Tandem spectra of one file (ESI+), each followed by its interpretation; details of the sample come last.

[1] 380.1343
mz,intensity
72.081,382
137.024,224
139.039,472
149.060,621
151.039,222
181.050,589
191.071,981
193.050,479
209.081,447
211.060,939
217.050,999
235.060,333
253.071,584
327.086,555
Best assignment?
Composition C18H22NO8+; not identified further. Retention time: 2.5 min.
Peaks: 327.086 C18H15O6+; 253.071 C12H13O6+; 235.060 C12H11O5+; 217.050 C12H9O4+; 211.060 C10H11O5+; 209.081 C11H13O4+; 193.050 C10H9O4+; 191.071 C11H11O3+; 181.050 C9H9O4+; 151.039 C8H7O3+; 149.060 C9H9O2+; 139.039 C7H7O3+; 137.024 C7H5O3+

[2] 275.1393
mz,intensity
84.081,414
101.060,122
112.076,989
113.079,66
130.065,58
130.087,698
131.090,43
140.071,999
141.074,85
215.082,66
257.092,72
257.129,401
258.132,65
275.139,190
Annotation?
Composition C15H19N2O3+; not identified further. Retention time: 2.5 min.
Peaks: 275.139 C15H19N2O3+ (precursor); 257.129 C15H17N2O2+; 215.082 C12H11N2O2+; 140.071 C7H10NO2+; 130.087 C6H12NO2+; 130.065 C9H8N+; 112.076 C6H10NO+; 101.060 C5H9O2+; 84.081 C5H10N+

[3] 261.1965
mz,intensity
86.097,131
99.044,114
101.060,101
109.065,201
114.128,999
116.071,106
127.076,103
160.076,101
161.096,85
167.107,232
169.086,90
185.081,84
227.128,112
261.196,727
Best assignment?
Ion C16H25N2O+, likely [M+H]+ of C16H24N2O; structure open. Retention time: 2.5 min.
Candidates for C16H24N2O [M+H]+, with the chance of each: Ropinirole, CCCN(CCC)CCc1cccc2c1CC(=O)N2, p=24%; 4-HO-DPT, CCCN(CCC)CCc1c[nH]c2cccc(O)c12, p=7%; none of these, p=69%
Peaks: 261.196 C16H25N2O+ (precursor); 161.096 C11H13O+; 160.076 C10H10NO+; 114.128 C7H16N+; 109.065 C7H9O+; 86.097 C5H12N+

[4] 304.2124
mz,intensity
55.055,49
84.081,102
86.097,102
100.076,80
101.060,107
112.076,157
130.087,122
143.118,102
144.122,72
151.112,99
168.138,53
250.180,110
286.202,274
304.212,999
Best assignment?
Ion C15H30NO5+, likely [M+H]+ of C15H29NO5; structure open. Retention time: 2.6 min.
Peaks: 304.212 C15H30NO5+ (precursor); 286.202 C15H28NO4+; 250.180 C15H24NO2+; 168.138 C10H18NO+; 151.112 C10H15O+; 130.087 C6H12NO2+; 112.076 C6H10NO+; 101.060 C5H9O2+; 100.076 C5H10NO+; 86.097 C5H12N+; 84.081 C5H10N+; 55.055 C4H7+

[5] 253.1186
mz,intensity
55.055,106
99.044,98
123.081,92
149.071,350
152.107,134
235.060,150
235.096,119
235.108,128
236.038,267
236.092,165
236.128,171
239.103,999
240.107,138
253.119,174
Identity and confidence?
Ion C12H17N2O4+, likely [M+H]+ of C12H16N2O4; structure open. Retention time: 2.6 min.
Peaks: 253.119 C12H17N2O4+ (precursor); 239.103 C11H15N2O4+; 236.092 C12H14NO4+; 235.108 C12H15N2O3+; 152.107 C9H14NO+; 149.071 C8H9N2O+; 123.081 C8H11O+; 99.044 C5H7O2+; 55.055 C4H7+

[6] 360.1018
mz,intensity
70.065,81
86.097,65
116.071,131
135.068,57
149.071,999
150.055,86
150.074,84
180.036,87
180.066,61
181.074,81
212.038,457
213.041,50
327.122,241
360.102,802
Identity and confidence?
Formula C17H17N3O4S, ion [M+H]+. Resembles Omeprazole sulfide 5-carboxylic acid (COc1ccc2[nH]c(SCc3ncc(C(=O)O)c(OC)c3C)nc2c1) but not peak for peak; possibly an isomer. Retention time: 2.7 min.
Peaks: 360.102 C17H18N3O4S+ (precursor); 327.122 C17H17N3O4+•; 212.038 C9H10NO3S+; 180.066 C9H10NO3+; 150.055 C8H8NO2+; 149.071 C8H9N2O+

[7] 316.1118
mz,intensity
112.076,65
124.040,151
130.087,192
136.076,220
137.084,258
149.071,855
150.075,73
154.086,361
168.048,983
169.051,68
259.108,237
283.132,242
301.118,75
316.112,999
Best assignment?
Level 3: C16H17N3O2S | [M+H]+ | Omeprazole 4-desmethylthioether or isomer | O(C)c1ccc2[nH]c(SCc3[nH]cc(C)c(=O)c3C)nc2c1. Compound class: Organoheterocyclic compounds > Benzimidazoles. Retention time: 2.7 min.
Peaks: 316.112 C16H18N3O2S+ (precursor); 283.132 C16H17N3O2+•; 168.048 C8H10NOS+; 149.071 C8H9N2O+; 137.084 C8H11NO+•; 136.076 C8H10NO+

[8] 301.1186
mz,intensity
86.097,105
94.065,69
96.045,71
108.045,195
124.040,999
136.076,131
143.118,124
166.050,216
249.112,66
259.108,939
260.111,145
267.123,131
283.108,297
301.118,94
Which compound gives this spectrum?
Ion C16H17N2O4+, likely [M+H]+ of C16H16N2O4; structure open. Class: Benzene and substituted derivatives. Retention time: 2.7 min.
Candidates for C16H16N2O4 [M+H]+, with the chance of each: N-[4-(5-acetamido-2-hydroxyphenoxy)phenyl]acetamide, CC(=O)Nc1ccc(Oc2cc(NC(C)=O)ccc2O)cc1, p=17%; N-[4-(4-acetamido-2-hydroxyphenoxy)phenyl]acetamide, CC(=O)Nc1ccc(Oc2ccc(NC(C)=O)cc2O)cc1, p=13%; CC(=O)Nc1ccc(Oc2ccc(NC(C)=O)c(O)c2)cc1 (in silico), p=3%; none of these, p=67%
Peaks: 301.118 C16H17N2O4+ (precursor); 283.108 C16H15N2O3+; 259.108 C14H15N2O3+; 166.050 C8H8NO3+; 136.076 C8H10NO+; 124.040 C6H6NO2+; 108.045 C6H6NO+; 96.045 C5H6NO+; 94.065 C6H8N+

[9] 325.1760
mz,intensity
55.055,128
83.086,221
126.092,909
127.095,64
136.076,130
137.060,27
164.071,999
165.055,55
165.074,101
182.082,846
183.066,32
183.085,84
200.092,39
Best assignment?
Best ion formula, uncertain: C16H25N2O5+. Retention time: 2.7 min.
Peaks: 182.082 C9H12NO3+; 165.055 C9H9O3+; 164.071 C9H10NO2+; 136.076 C8H10NO+; 126.092 C7H12NO+; 83.086 C6H11+; 55.055 C4H7+

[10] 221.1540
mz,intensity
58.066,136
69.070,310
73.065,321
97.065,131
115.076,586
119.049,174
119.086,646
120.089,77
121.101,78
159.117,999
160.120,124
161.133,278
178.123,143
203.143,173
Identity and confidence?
Composition C14H21O2+; not identified further. Retention time: 2.8 min.
Peaks: 203.143 C14H19O+; 161.133 C12H17+; 159.117 C12H15+; 121.101 C9H13+; 119.086 C9H11+; 119.049 C8H7O+; 115.076 C6H11O2+; 97.065 C6H9O+; 73.065 C4H9O+; 69.070 C5H9+

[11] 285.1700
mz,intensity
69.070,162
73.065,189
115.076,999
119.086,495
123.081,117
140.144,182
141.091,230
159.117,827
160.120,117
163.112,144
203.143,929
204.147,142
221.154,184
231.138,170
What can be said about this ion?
Composition C15H25O5+; not identified further. Retention time: 2.8 min.
Peaks: 231.138 C15H19O2+; 221.154 C14H21O2+; 203.143 C14H19O+; 163.112 C11H15O+; 159.117 C12H15+; 141.091 C8H13O2+; 123.081 C8H11O+; 119.086 C9H11+; 115.076 C6H11O2+; 73.065 C4H9O+; 69.070 C5H9+

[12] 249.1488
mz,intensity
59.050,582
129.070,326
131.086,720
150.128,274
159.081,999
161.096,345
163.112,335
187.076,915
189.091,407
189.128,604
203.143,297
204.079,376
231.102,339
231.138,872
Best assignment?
Composition C15H21O3+; not identified further. Retention time: 2.8 min.
Peaks: 231.138 C15H19O2+; 203.143 C14H19O+; 189.128 C13H17O+; 189.091 C12H13O2+; 187.076 C12H11O2+; 163.112 C11H15O+; 161.096 C11H13O+; 159.081 C11H11O+; 131.086 C10H11+; 129.070 C10H9+; 59.050 C3H7O+

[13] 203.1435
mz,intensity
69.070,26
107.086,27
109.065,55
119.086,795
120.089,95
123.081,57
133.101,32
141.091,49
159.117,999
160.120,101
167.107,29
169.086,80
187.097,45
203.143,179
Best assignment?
Composition C14H19O+; not identified further. Retention time: 2.8 min.
Peaks: 203.143 C14H19O+ (precursor); 159.117 C12H15+; 123.081 C8H11O+; 119.086 C9H11+; 109.065 C7H9O+

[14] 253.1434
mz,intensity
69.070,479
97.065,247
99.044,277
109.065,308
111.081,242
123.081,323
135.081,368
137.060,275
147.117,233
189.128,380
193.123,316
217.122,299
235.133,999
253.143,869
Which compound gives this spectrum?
Composition C14H21O4+; not identified further. Retention time: 3.1 min.
Peaks: 253.143 C14H21O4+ (precursor); 235.133 C14H19O3+; 217.122 C14H17O2+; 193.123 C12H17O2+; 189.128 C13H17O+; 147.117 C11H15+; 137.060 C8H9O2+; 135.081 C9H11O+; 123.081 C8H11O+; 111.081 C7H11O+; 109.065 C7H9O+; 99.044 C5H7O2+; 97.065 C6H9O+; 69.070 C5H9+

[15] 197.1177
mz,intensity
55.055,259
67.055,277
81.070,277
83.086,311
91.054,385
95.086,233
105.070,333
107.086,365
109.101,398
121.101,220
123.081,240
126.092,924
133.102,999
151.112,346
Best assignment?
Composition C11H17O3+; not identified further. Retention time: 3.3 min.
Peaks: 151.112 C10H15O+; 133.102 C10H13+; 123.081 C8H11O+; 121.101 C9H13+; 109.101 C8H13+; 107.086 C8H11+; 105.070 C8H9+; 95.086 C7H11+; 91.054 C7H7+; 83.086 C6H11+; 81.070 C6H9+; 67.055 C5H7+; 55.055 C4H7+

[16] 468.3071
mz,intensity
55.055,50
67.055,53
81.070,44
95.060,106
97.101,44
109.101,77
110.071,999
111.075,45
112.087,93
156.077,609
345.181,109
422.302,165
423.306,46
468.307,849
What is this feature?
Ion C24H42N3O6+, likely [M+H]+ of C24H41N3O6; structure open. Retention time: 3.3 min.
Peaks: 468.307 C24H42N3O6+ (precursor); 422.302 C23H40N3O4+; 156.077 C6H10N3O2+; 112.087 C5H10N3+; 110.071 C5H8N3+; 109.101 C8H13+; 97.101 C7H13+; 95.060 C5H7N2+; 81.070 C6H9+; 67.055 C5H7+; 55.055 C4H7+

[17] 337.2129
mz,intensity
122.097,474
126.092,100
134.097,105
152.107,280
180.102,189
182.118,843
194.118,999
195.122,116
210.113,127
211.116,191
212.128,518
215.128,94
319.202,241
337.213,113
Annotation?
Level 4: C18H28N2O4 | [M+H]+. Retention time: 3.4 min.
Peaks: 337.213 C18H29N2O4+ (precursor); 319.202 C18H27N2O3+; 215.128 C11H19O4+; 212.128 C11H18NO3+; 210.113 C11H16NO3+; 194.118 C11H16NO2+; 182.118 C10H16NO2+; 180.102 C10H14NO2+; 152.107 C9H14NO+; 134.097 C9H12N+; 126.092 C7H12NO+; 122.097 C8H12N+

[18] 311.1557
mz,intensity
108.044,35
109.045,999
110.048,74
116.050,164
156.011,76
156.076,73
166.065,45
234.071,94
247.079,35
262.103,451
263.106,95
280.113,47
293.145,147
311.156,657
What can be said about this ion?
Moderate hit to N-desmethyl-citalopram, c1cc(C2(CCCNC)OCc3cc(C#N)ccc32)ccc1F; C19H19FN2O as [M+H]+. The formula is firmer than the structure. Retention time: 3.5 min.
Peaks: 311.156 C19H20FN2O+ (precursor); 293.145 C19H18FN2+; 262.103 C18H13FN+; 234.071 C16H9FN+; 166.065 C12H8N+; 109.045 C7H6F+

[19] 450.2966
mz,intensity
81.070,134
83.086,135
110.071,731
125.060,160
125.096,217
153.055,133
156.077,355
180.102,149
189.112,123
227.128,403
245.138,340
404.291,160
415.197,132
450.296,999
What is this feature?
Best ion formula, uncertain: C24H40N3O5+. Retention time: 3.5 min.
Peaks: 450.296 C24H40N3O5+ (precursor); 404.291 C23H38N3O3+; 245.138 C12H21O5+; 227.128 C12H19O4+; 189.112 C9H17O4+; 180.102 C10H14NO2+; 156.077 C6H10N3O2+; 153.055 C8H9O3+; 125.096 C8H13O+; 125.060 C7H9O2+; 110.071 C5H8N3+; 83.086 C6H11+; 81.070 C6H9+

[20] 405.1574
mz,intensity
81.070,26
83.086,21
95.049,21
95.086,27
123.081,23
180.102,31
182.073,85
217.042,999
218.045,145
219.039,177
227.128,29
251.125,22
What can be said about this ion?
Ion C21H26ClN2O4+, likely [M+H]+ of C21H25ClN2O4; structure open. Class: Benzene and substituted derivatives. Retention time: 3.5 min.
Candidates for C21H25ClN2O4 [M+H]+, with the chance of each: O=C(O)COCCN1CCN(C(c2ccc(Cl)cc2)c2cccc(O)c2)CC1 (in silico), p=14%; O=C(O)COCCN1CCN(C(c2ccccc2)c2ccc(Cl)c(O)c2)CC1 (in silico), p=8%; none of these, p=78%
Peaks: 217.042 C13H10ClO+; 182.073 C10H13ClN+

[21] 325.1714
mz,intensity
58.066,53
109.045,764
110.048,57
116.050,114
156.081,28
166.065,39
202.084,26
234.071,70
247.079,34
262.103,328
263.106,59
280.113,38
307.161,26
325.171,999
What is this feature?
C20H21FN2O, seen as [M+H]+. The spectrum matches Citalopram, CN(C)CCCC1(c2ccc(F)cc2)OCc2cc(C#N)ccc21 (MSI level 2). (Benzenoids / Benzene and substituted derivatives). Retention time: 3.5 min.
Peaks: 325.171 C20H22FN2O+ (precursor); 307.161 C20H20FN2+; 280.113 C18H15FNO+; 262.103 C18H13FN+; 166.065 C12H8N+; 156.081 C11H10N+; 116.050 C8H6N+; 109.045 C7H6F+ fluorobenzyl; 58.066 C3H8N+ dimethyliminium

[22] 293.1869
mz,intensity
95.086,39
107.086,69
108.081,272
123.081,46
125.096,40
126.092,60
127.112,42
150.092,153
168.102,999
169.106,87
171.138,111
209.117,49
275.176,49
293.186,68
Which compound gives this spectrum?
Composition C16H25N2O3+; not identified further. May be an in-source fragment. Retention time: 3.6 min.
Peaks: 293.186 C16H25N2O3+ (precursor); 275.176 C16H23N2O2+; 209.117 C12H17O3+; 171.138 C10H19O2+; 168.102 C9H14NO2+; 150.092 C9H12NO+; 127.112 C8H15O+; 126.092 C7H12NO+; 125.096 C8H13O+; 123.081 C8H11O+; 108.081 C7H10N+; 107.086 C8H11+

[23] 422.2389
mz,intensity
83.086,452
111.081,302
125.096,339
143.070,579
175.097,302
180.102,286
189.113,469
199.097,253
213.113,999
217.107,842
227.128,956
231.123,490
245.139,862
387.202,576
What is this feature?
Composition C19H36NO9+; not identified further. Class: Glycerolipids. Retention time: 3.6 min.
Peaks: 387.202 C19H31O8+; 245.139 C12H21O5+; 231.123 C11H19O5+; 227.128 C12H19O4+; 217.107 C10H17O5+; 213.113 C11H17O4+; 199.097 C10H15O4+; 189.113 C9H17O4+; 180.102 C10H14NO2+; 175.097 C8H15O4+; 143.070 C7H11O3+; 125.096 C8H13O+; 111.081 C7H11O+; 83.086 C6H11+

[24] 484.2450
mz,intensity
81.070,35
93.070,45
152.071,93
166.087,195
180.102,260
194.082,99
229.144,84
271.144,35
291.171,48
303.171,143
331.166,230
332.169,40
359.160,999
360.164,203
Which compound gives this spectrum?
Ion C26H34N3O6+, likely [M+H]+ of C26H33N3O6; structure open. Class: Tetrapyrroles and derivatives. Retention time: 3.7 min.
Peaks: 359.160 C19H23N2O5+; 331.166 C18H23N2O4+; 303.171 C17H23N2O3+; 291.171 C16H23N2O3+; 229.144 C12H21O4+; 194.082 C10H12NO3+; 180.102 C10H14NO2+; 166.087 C9H12NO2+; 152.071 C8H10NO2+; 93.070 C7H9+

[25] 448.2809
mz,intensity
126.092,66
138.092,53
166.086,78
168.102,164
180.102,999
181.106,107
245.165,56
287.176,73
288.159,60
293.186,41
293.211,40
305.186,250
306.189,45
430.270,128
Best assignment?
Best ion formula, uncertain: C24H38N3O5+. Retention time: 3.7 min.
Peaks: 430.270 C24H36N3O4+; 305.186 C17H25N2O3+; 293.211 C18H29O3+; 293.186 C16H25N2O3+; 288.159 C17H22NO3+; 287.176 C17H23N2O2+; 245.165 C15H21N2O+; 180.102 C10H14NO2+; 168.102 C9H14NO2+; 166.086 C9H12NO2+; 138.092 C8H12NO+; 126.092 C7H12NO+

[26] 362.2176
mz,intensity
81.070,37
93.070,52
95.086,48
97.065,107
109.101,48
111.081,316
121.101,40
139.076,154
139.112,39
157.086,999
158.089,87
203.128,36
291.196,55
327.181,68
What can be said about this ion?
Ion C17H32NO7+, likely [M+NH4]+ of C17H28O7; structure open. Retention time: 3.7 min.
Candidates for C17H28O7 [M+NH4]+, with the chance of each: Monic acid A, CC(=CC(=O)O)CC1OCC(CC2OC2C(C)C(C)O)C(O)C1O, p=28%; none of these, p=72%
Peaks: 327.181 C17H27O6+; 157.086 C8H13O3+; 139.076 C8H11O2+; 121.101 C9H13+; 111.081 C7H11O+; 109.101 C8H13+; 97.065 C6H9O+; 95.086 C7H11+; 93.070 C7H9+

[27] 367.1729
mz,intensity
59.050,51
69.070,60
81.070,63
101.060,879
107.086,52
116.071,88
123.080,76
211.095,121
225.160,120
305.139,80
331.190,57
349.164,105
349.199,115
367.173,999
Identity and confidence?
Ion C17H28NaO7+, likely [M+Na]+ of C17H28O7; structure open. Another ion of the same compound would help confirm this. Retention time: 3.8 min.
Peaks: 367.173 C17H28NaO7+ (precursor); 349.164 C17H26NaO6+; 211.095 C9H16NaO4+; 123.080 C8H11O+; 107.086 C8H11+; 101.060 C5H9O2+; 81.070 C6H9+; 69.070 C5H9+; 59.050 C3H7O+

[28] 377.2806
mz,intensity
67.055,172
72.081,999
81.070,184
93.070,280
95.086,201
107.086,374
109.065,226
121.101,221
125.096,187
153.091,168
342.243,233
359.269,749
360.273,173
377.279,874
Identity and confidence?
Ion C22H37N2O3+, likely [M+H]+ of C22H36N2O3; structure open. Retention time: 3.8 min.
Peaks: 377.279 C22H37N2O3+ (precursor); 359.269 C22H35N2O2+; 342.243 C22H32NO2+; 153.091 C9H13O2+; 125.096 C8H13O+; 121.101 C9H13+; 109.065 C7H9O+; 107.086 C8H11+; 95.086 C7H11+; 93.070 C7H9+; 81.070 C6H9+; 72.081 C4H10N+; 67.055 C5H7+

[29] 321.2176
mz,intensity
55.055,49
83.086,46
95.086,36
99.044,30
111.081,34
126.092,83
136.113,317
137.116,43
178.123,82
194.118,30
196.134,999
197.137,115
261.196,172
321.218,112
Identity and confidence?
Best ion formula, uncertain: C18H29N2O3+. Retention time: 3.8 min.
Peaks: 321.218 C18H29N2O3+ (precursor); 261.196 C16H25N2O+; 196.134 C11H18NO2+; 178.123 C11H16NO+; 136.113 C9H14N+; 126.092 C7H12NO+; 83.086 C6H11+; 55.055 C4H7+

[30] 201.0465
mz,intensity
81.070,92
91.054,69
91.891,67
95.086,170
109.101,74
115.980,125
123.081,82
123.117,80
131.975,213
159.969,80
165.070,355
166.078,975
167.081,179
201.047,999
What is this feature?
Composition C13H10Cl+; not identified further. Retention time: 3.9 min.
Candidates for C13H11ClO [M+H-H2O]+, with the chance of each: 4-Chlorobenzhydrol, OC(c1ccccc1)c1ccc(Cl)cc1, p=30%; (2-chlorophenyl)(phenyl)methanol, OC(c1ccccc1)c1ccccc1Cl, p=16%; (3-chlorophenyl)-phenylmethanol, OC(c1ccccc1)c1cccc(Cl)c1, p=4%; none of these, p=50%
Peaks: 201.047 C13H10Cl+ (precursor); 166.078 C13H10+•; 165.070 C13H9+; 91.054 C7H7+

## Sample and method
Species: Homo sapiens
MS platform: Q Exactive
Study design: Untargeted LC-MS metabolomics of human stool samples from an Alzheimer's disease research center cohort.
This injection: material: stool
Title: U19 Stanford ADRC Samples
